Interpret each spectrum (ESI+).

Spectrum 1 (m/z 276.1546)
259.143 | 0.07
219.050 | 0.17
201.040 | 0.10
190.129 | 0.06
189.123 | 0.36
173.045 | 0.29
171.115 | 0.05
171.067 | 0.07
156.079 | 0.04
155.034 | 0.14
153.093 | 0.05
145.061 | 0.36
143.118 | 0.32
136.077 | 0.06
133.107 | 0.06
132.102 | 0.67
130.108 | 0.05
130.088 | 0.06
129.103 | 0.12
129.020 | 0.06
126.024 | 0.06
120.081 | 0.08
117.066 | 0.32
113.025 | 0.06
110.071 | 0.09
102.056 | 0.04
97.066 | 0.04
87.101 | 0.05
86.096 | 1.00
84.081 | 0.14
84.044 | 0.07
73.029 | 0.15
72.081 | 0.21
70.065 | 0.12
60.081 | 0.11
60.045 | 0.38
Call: Fragment formulas: 145.061 C5H9N2O3+, 132.102 C6H14NO2+, 86.096 C5H12N+, 60.045 C2H6NO+. C11H22N3O5+; most likely C11H21N3O5 as [M+H]+. No structure assigned. Likely class: Carboxylic acids and derivatives. RT = 0.8 min.
Candidates for C11H21N3O5 [M+H]+, with the chance of each: 20% Ser-Gly-Leu, CC(C)CC(NC(=O)CNC(=O)C(N)CO)C(=O)O | 9% Ser-Gly-Ile, CCC(C)C(NC(=O)CNC(=O)C(N)CO)C(=O)O | 71% something else

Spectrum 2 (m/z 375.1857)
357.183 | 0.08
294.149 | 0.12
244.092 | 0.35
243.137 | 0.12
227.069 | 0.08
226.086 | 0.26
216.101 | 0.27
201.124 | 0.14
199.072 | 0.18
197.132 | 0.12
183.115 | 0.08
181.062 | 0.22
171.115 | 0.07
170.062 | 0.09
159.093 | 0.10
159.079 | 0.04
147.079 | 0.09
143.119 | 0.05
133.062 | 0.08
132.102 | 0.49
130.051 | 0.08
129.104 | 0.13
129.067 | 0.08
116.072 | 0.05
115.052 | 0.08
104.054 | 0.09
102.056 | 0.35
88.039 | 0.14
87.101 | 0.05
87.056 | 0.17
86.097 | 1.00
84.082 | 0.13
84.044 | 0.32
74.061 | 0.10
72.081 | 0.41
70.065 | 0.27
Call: Main product ions: 132.102 C6H14NO2+, 86.097 C5H12N+, 72.081 C4H10N+. C15H27N4O7+; most likely C15H26N4O7 as [M+H]+. No structure assigned. RT = 0.9 min.
Candidates for C15H26N4O7 [M+H]+, with the chance of each: 6% Glu-Asn-Ile, CCC(C)C(NC(=O)C(CC(N)=O)NC(=O)C(N)CCC(=O)O)C(=O)O | 4% Gln-Asp-Ile, CCC(C)C(NC(=O)C(CC(=O)O)NC(=O)C(N)CCC(N)=O)C(=O)O | 90% something else

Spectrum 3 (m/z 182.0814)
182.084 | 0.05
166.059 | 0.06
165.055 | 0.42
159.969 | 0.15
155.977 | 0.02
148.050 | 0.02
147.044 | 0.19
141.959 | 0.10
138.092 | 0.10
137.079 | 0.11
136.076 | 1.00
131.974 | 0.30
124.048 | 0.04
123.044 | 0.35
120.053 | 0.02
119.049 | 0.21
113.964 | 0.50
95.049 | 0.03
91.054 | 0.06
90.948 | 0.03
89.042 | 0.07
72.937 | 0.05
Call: Assigned ions: 165.055 C9H9O3+, 136.076 C8H10NO+. Tyrosine, NC(Cc1ccc(O)cc1)C(=O)O; C9H11NO3, [M+H]+. No standard was run. Likely class: Carboxylic acids and derivatives. RT = 0.8 min.
Candidates for C9H11NO3 [M+H]+, with the chance of each: 93% Tyrosine, NC(Cc1ccc(O)cc1)C(=O)O | 7% something else

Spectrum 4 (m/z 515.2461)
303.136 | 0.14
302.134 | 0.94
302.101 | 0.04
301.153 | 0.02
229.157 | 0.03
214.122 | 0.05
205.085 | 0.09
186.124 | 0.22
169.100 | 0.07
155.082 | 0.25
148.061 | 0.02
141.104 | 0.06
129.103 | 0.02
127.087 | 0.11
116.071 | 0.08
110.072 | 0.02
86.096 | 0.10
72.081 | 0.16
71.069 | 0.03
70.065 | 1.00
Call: C21H35N6O9+; most likely C21H34N6O9 as [M+H]+. No structure assigned. Likely class: Carboxylic acids and derivatives. RT = 0.8 min.
Candidates for C21H34N6O9 [M+H]+, with the chance of each: 21% CC(C)C(NC(=O)C(N)CC(N)=O)C(=O)N1CCCC1C(=O)NCC(=O)NC(CCC(=O)O)C(=O)O (in silico) | 79% something else

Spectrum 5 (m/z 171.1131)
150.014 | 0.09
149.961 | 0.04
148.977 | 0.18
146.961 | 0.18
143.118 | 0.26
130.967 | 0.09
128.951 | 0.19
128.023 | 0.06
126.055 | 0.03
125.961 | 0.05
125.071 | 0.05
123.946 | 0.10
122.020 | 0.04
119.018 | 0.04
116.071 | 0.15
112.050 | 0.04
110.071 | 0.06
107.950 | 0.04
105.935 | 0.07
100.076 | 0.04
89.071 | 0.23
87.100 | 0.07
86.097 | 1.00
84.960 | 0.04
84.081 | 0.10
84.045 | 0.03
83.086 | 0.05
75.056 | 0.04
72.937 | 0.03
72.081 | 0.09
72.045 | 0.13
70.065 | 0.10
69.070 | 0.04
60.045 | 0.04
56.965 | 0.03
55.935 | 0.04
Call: Ion formula C8H15N2O2+; adduct and structure open. RT = 0.7 min.
Candidates, with the chance of each: 12% Gly-Ile, CCC(C)C(NC(=O)CN)C(=O)O as [M+H-H2O]+ | 8% 3-(2-methylpropyl)piperazine-2,5-dione, CC(C)CC1NC(=O)CNC1=O as [M+H]+ | 4% 2-methyl-5-propan-2-yl-2,5-dihydropyrazine-3,6-diol, CC1N=C(O)C(C(C)C)N=C1O as [M+H]+ | 4% CCC(C)C1NC(=O)CNC1=O as [M+H]+ | 72% something else

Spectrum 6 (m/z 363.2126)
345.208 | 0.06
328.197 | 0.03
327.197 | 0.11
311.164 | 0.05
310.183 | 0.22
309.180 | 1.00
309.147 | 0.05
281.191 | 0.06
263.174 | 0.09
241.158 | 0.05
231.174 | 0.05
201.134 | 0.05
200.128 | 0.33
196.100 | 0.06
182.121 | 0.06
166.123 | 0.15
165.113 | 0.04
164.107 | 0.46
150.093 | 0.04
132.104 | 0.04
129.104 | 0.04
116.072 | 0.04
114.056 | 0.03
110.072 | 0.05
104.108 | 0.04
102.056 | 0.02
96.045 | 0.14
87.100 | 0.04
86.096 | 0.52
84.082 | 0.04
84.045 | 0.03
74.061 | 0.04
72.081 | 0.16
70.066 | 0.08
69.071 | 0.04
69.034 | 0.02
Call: C16H31N2O7+; most likely C16H30N2O7 as [M+H]+. No structure assigned. RT = 0.9 min

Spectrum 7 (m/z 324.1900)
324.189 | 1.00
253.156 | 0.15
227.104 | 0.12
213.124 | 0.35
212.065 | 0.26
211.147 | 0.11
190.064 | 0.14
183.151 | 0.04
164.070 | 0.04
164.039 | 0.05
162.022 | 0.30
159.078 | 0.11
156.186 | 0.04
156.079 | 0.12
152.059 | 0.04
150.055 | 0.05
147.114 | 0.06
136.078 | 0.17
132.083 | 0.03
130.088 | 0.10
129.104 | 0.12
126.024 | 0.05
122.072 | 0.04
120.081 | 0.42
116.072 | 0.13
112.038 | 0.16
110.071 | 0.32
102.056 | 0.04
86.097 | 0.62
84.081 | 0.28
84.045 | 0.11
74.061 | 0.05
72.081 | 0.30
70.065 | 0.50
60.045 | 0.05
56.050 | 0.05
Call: C14H27N3NaO4+; most likely C14H27N3O4 as [M+Na]+. No structure assigned. This ion alone may not settle the call. RT = 0.9 min

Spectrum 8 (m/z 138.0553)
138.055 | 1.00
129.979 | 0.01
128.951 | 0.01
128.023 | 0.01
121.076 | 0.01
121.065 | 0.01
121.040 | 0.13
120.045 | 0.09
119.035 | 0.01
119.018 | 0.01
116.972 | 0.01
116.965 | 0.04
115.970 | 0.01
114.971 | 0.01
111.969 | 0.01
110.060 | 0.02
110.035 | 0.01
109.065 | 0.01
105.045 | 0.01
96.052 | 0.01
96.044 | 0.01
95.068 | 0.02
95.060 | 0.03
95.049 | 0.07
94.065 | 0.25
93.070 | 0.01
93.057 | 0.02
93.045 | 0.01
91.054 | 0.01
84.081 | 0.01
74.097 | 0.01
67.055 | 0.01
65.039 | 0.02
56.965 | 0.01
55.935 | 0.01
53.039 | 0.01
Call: Ion formula C7H8NO2+; adduct and structure open. RT = 0.8 min

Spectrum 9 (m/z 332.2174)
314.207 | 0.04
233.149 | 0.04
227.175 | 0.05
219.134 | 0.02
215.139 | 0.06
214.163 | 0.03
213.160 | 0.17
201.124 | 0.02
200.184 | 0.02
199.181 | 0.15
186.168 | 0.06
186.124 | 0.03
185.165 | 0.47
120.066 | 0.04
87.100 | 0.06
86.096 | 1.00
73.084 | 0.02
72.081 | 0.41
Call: Assigned ions: 185.165 C10H21N2O+, 86.096 C5H12N+, 72.081 C4H10N+. C15H30N3O5+; most likely C15H29N3O5 as [M+H]+. No structure assigned. RT = 0.9 min.
Candidates for C15H29N3O5 [M+H]+, with the chance of each: 9% Leu-Val-Thr, CC(C)CC(N)C(=O)NC(C(=O)NC(C(=O)O)C(C)O)C(C)C | 3% Ile-Val-Thr, CCC(C)C(N)C(=O)NC(C(=O)NC(C(=O)O)C(C)O)C(C)C | 88% something else

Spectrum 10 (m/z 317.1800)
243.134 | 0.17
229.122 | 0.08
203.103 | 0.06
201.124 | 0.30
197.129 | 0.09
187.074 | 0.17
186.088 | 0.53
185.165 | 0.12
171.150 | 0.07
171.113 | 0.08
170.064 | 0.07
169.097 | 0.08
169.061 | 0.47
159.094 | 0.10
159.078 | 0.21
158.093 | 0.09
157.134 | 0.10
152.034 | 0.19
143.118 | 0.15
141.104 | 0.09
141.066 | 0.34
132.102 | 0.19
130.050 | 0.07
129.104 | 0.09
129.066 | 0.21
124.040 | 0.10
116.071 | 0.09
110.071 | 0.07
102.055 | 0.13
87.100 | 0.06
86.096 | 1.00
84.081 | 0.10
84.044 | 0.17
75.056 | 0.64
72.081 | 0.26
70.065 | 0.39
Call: C13H25N4O5+; most likely C13H24N4O5 as [M+H]+. No structure assigned. Likely class: Carboxylic acids and derivatives. RT = 0.7 min

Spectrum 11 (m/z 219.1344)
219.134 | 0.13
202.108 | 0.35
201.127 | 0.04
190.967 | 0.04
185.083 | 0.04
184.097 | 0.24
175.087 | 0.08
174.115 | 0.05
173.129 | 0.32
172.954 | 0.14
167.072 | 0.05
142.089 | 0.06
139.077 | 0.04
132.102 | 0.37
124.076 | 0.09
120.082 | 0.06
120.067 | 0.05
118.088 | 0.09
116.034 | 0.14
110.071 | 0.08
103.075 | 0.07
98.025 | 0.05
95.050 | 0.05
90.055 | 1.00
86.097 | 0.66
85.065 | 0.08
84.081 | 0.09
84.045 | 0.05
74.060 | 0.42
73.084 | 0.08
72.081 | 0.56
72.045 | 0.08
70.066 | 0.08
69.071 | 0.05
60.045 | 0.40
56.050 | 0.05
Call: Main product ions: 132.102 C6H14NO2+, 90.055 C3H8NO2+, 86.097 C5H12N+, 74.060 C3H8NO+, 72.081 C4H10N+, 60.045 C2H6NO+. C9H19N2O4+; most likely C9H18N2O4 as [M+H]+. No structure assigned. Likely class: Carboxylic acids and derivatives. RT = 0.8 min.
Candidates for C9H18N2O4 [M+H]+, with the chance of each: 8% Ser-Ile, CCC(C)C(NC(=O)C(N)CO)C(=O)O | 5% Serylleucine, CC(C)CC(NC(=O)C(N)CO)C(=O)O | 87% something else

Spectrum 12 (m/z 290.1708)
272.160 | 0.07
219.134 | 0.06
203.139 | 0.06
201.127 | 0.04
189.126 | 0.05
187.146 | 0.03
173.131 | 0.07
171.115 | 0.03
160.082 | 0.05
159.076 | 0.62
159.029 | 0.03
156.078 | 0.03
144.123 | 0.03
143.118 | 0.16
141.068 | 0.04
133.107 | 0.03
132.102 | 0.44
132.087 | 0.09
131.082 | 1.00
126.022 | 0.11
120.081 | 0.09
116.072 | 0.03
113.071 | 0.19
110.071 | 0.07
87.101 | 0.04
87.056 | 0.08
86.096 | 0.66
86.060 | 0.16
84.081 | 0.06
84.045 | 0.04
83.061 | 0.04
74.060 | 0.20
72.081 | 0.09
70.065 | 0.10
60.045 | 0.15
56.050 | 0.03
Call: C12H24N3O5+; most likely C12H23N3O5 as [M+H]+. No structure assigned. Likely class: Carboxylic acids and derivatives. RT = 0.9 min.
Candidates for C12H23N3O5 [M+H]+, with the chance of each: 15% Gly-Thr-Leu, CC(C)CC(NC(=O)C(NC(=O)CN)C(C)O)C(=O)O | 3% Gly-Thr-Ile, CCC(C)C(NC(=O)C(NC(=O)CN)C(C)O)C(=O)O | 82% something else

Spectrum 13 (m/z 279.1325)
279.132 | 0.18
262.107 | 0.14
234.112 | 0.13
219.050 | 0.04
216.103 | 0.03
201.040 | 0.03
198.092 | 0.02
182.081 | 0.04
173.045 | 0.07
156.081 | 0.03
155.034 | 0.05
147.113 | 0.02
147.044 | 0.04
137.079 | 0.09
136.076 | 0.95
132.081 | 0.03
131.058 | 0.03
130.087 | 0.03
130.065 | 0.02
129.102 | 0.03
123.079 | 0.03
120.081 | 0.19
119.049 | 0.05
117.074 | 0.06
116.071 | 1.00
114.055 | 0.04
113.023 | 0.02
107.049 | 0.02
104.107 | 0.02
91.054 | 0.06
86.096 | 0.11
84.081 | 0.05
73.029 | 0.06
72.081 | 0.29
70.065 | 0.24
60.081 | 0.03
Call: [M+H]+, C14H18N2O4, O=C(C(N)Cc1ccc(O)cc1)N1CCCC1C(=O)O, tyrosyl-proline [level 2]. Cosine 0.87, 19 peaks. RT = 0.7 min

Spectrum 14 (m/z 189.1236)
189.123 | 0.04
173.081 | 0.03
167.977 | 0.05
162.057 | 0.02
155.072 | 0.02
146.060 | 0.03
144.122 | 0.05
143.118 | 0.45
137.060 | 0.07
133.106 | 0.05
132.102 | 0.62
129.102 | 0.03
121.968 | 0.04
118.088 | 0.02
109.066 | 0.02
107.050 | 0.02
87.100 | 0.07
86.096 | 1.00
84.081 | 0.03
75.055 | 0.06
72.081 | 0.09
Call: Ion formula C8H17N2O3+; adduct and structure open. Likely class: Carboxylic acids and derivatives. RT = 0.9 min

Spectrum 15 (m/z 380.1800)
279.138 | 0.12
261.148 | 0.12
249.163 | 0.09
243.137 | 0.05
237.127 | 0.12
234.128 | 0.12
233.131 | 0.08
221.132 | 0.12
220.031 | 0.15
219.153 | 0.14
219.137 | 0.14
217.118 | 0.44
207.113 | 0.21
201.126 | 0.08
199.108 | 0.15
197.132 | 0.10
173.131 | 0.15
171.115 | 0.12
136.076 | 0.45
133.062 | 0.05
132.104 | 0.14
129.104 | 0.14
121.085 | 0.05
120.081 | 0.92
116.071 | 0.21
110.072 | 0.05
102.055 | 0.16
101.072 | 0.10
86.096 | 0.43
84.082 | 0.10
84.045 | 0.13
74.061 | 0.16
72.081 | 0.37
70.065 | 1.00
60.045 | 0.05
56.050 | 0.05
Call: Main product ions: 120.081 C8H10N+, 70.065 C4H8N+. C18H26N3O6+; most likely C18H25N3O6 as [M+H]+. No structure assigned. RT = 1.0 min.
Candidates for C18H25N3O6 [M+H]+, with the chance of each: 16% Tyr-Thr-Pro, CC(O)C(NC(=O)C(N)Cc1ccc(O)cc1)C(=O)N1CCCC1C(=O)O | 6% Thr-Tyr-Pro, CC(O)C(N)C(=O)NC(Cc1ccc(O)cc1)C(=O)N1CCCC1C(=O)O | 78% something else

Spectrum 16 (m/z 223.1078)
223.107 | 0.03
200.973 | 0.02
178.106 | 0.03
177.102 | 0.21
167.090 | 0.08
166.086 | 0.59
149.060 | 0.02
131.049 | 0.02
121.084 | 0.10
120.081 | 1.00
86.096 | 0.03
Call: [M+H]+ of Glycyl-L-phenylalanine (C11H14N2O3); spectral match. NCC(=O)NC(Cc1ccccc1)C(=O)O. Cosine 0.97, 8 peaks. RT = 1.0 min

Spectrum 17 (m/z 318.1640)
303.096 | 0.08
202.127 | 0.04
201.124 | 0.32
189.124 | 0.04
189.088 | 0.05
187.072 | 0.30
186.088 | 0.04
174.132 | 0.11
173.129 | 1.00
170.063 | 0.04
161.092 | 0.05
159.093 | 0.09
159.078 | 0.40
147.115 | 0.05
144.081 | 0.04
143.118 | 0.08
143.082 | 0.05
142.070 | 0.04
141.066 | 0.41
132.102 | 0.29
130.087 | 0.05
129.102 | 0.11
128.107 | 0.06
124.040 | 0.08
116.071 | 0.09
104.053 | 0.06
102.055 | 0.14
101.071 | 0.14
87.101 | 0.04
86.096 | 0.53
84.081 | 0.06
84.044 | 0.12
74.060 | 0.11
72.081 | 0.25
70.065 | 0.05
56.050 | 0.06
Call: C13H24N3O6+; most likely C13H23N3O6 as [M+H]+. No structure assigned. RT = 0.9 min

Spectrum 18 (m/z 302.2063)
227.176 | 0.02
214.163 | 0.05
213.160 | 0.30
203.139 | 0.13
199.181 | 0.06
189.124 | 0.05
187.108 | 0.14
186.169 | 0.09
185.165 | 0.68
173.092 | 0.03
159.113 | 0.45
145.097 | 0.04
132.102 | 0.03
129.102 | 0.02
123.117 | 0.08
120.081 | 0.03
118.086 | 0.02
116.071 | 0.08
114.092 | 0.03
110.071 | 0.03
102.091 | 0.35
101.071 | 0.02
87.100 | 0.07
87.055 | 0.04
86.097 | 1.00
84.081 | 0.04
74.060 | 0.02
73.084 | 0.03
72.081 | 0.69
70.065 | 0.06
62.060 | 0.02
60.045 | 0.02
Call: C14H28N3O4+; most likely C14H27N3O4 as [M+H]+. No structure assigned. Likely class: Polypeptides. RT = 0.9 min.
Candidates for C14H27N3O4 [M+H]+, with the chance of each: 6% Ile-Val-Ala, CCC(C)C(N)C(=O)NC(C(=O)NC(C)C(=O)O)C(C)C | 4% Val-Ile-Ala, CCC(C)C(NC(=O)C(N)C(C)C)C(=O)NC(C)C(=O)O | 90% something else

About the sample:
Source: Mus musculus
MS platform: Q Exactive
Material: feces
Genotype: Ldlr knockout
Health: healthy
Medium: high-fat diet
Method: RPLC positive mode Q Exactive
Time: age 10.5 weeks
Treatment: air (control)
Title: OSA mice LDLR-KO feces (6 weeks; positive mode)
